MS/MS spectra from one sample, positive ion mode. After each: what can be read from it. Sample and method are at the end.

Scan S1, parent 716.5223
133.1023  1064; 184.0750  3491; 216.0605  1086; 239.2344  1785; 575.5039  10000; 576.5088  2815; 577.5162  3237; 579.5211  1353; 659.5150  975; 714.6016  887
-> The ion is C39H75NO8P+. Observed at 787 s.
Peak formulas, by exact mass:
  216.0605 C5H15NO6P+
  239.2344 C16H31O+
  575.5039 C37H67O4+
  577.5162 C37H69O4+

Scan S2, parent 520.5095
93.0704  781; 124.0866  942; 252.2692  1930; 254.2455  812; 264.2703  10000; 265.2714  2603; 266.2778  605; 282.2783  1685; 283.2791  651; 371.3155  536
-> [M+H-H2O]+ of Cer 18:1;O2/16:0, C34H67NO3 (rule-based lipid annotation). Observed at 755 s.
Peak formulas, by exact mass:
  93.0704 C7H9+
  252.2692 C17H34N+
  254.2455 C16H32NO+
  282.2783 C18H36NO+

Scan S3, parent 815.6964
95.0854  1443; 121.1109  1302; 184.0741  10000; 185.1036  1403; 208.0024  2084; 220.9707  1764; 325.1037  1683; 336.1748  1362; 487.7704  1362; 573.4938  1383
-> Lipid: SM 42:1;O2 (C47H95N2O6P, [M+H]+). Observed at 805 s.
Peak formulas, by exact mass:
  95.0854 C7H11+
  185.1036 C5H18N2O3P+

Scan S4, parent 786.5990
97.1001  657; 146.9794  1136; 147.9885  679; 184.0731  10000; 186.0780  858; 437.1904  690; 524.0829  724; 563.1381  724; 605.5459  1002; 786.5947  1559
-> The ion is C44H85NO8P+. Observed at 400 s.
Peak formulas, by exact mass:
  97.1001 C7H13+
  605.5459 C39H73O4+
  786.5947 precursor

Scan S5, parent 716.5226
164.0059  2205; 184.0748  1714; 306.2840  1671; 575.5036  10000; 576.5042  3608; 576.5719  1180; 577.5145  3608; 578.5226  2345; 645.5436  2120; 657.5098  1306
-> The ion is C39H75NO8P+. Observed at 671 s.
Peak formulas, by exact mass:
  575.5036 C37H67O4+
  576.5719 C38H74NO2+
  577.5145 C37H69O4+

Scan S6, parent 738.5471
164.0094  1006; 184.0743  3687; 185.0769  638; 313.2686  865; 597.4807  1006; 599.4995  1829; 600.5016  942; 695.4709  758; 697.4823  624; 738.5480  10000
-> [M+H]+ of PC O-34:5, C42H76NO7P (rule-based lipid annotation). Only the total of carbons and double bonds is known. Observed at 640 s.
Peak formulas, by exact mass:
  164.0094 C4H7NO4P+
  599.4995 C39H67O4+
  738.5480 precursor

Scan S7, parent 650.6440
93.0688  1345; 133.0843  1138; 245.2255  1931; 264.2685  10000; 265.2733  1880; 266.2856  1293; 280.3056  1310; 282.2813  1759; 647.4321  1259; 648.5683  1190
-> Lipid: Cer 18:1;O2/24:0 (C42H83NO3, [M+H]+). Double-bond positions are not determined. Observed at 761 s.
Peak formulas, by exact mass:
  93.0688 C7H9+
  245.2255 C18H29+
  264.2685 C18H34N+
  266.2856 C18H36N+

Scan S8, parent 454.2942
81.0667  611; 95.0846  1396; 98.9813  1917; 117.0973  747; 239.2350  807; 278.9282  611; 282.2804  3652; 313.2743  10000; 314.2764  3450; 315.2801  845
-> lysophosphatidylethanolamine; LPE 16:0; C21H44NO7P; [M+H]+. Observed at 401 s.
Peak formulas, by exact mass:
  95.0846 C7H11+
  239.2350 C16H31O+
  282.2804 C18H36NO+
  313.2743 C19H37O3+

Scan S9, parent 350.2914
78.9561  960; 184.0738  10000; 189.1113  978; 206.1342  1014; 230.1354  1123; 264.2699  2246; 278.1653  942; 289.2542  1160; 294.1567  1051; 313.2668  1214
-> Unassigned. Observed at 554 s.

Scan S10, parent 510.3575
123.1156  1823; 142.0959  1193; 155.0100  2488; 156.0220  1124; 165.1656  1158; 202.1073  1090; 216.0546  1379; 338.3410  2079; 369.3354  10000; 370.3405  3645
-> Lipid: LPE 20:0 (C25H52NO7P, [M+H]+). Observed at 486 s.
Peak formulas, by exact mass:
  123.1156 C9H15+
  155.0100 C3H8O5P+
  202.1073 C9H16NO4+
  338.3410 C22H44NO+
  369.3354 C23H45O3+

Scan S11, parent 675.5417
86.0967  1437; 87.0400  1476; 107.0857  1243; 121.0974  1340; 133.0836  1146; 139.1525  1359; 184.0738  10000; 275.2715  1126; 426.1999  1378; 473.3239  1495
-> sphingomyelin; SM 32:1;O2; C37H75N2O6P; [M+H]+. Observed at 452 s.
Peak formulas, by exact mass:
  86.0967 C5H12N+
  107.0857 C8H11+
  121.0974 C4H13N2O2+
  275.2715 C20H35+

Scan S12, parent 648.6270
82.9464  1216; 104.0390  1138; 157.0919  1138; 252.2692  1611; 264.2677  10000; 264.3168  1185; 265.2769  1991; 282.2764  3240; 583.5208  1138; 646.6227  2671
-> Level 3: Cer 18:1;O2/24:1 | C42H81NO3 | [M+H]+. Observed at 769 s.
Peak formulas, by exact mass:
  252.2692 C17H34N+
  264.2677 C18H34N+
  282.2764 C18H36NO+

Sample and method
Species named by the depositors: Homo sapiens
Instrument: maXis
Preparation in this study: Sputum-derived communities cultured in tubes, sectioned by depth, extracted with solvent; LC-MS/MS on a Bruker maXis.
Material: sputum culture section
Treatment: untreated
Study: 3D WinCF Tubes
MassIVE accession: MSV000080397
